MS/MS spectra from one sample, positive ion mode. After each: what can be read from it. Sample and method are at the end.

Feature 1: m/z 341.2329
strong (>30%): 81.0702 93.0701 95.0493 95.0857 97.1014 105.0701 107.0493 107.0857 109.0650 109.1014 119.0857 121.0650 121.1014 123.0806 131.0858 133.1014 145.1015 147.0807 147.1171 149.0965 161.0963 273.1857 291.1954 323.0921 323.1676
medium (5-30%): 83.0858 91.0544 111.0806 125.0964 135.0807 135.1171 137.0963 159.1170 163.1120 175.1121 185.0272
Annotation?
Ion C19H33O5+, likely [M+H]+ of C19H32O5; structure open. Observed at 500 s.

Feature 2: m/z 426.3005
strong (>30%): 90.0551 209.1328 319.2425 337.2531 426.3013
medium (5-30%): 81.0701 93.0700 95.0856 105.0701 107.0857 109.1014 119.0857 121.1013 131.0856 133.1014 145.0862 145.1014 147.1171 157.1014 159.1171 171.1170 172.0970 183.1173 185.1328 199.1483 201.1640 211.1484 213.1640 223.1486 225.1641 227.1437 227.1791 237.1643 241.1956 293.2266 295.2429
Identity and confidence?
Level 3: related to the [M+H-2H2O]+ ion of Ala-DCA, CC(NC(=O)CCC(C)C1CCC2C3CCC4CC(O)CCC4(C)C3CC(O)C12C)C(=O)O, with -H2 (-2.0157 Da). (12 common, 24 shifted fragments) That gives C27H40NO3+. The formula is firmer than the structure. Observed at 503 s.

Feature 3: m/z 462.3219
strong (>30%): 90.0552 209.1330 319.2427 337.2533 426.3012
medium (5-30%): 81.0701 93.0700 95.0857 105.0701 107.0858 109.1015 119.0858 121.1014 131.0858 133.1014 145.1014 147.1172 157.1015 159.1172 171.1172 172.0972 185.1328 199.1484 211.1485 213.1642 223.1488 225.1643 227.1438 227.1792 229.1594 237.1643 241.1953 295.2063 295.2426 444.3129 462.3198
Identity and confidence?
Putatively Ala-CA (C27H45NO6, [M+H-H2O]+): CC(NC(=O)CCC(C)C1CCC2C3C(O)CC4CC(O)CCC4(C)C3CC(O)C12C)C(=O)O. Observed at 506 s.

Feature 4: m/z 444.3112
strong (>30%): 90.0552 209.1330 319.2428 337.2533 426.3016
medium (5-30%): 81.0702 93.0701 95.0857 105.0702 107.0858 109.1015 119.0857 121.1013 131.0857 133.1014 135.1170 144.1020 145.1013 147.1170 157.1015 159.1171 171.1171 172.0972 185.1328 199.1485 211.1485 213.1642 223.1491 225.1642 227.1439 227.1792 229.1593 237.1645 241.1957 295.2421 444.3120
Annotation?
Assigned ions: 426.3016 C27H40NO3+, 337.2533 C24H33O+, 319.2428 C24H31+, 227.1439 C16H19O+, 209.1330 C16H17+, 90.0552 C3H8NO2+. Composition C27H42NO4+; not identified further. Likely class: Steroids and steroid derivatives. Observed at 506 s.

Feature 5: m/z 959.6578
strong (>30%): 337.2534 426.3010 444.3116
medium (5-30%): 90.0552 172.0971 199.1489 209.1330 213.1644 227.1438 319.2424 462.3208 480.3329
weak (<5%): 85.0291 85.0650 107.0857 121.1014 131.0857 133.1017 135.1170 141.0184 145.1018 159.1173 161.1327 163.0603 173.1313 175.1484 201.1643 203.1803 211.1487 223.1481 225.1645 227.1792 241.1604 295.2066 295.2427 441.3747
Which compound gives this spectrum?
Composition C54H91N2O12+; not identified further. Likely class: Steroids and steroid derivatives. Observed at 506 s.
Structure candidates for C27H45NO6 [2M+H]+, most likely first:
Ala-CA, CC(NC(=O)CCC(C)C1CCC2C3C(O)CC4CC(O)CCC4(C)C3CC(O)C12C)C(=O)O (0.20)
Cholylsarcosine, CC(CCC(=O)N(C)CC(=O)O)C1CCC2C3C(O)CC4CC(O)CCC4(C)C3CC(O)C12C (0.05)
not listed (0.75)

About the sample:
Source given for the study: environmental samples
Instrument: Q Exactive
Run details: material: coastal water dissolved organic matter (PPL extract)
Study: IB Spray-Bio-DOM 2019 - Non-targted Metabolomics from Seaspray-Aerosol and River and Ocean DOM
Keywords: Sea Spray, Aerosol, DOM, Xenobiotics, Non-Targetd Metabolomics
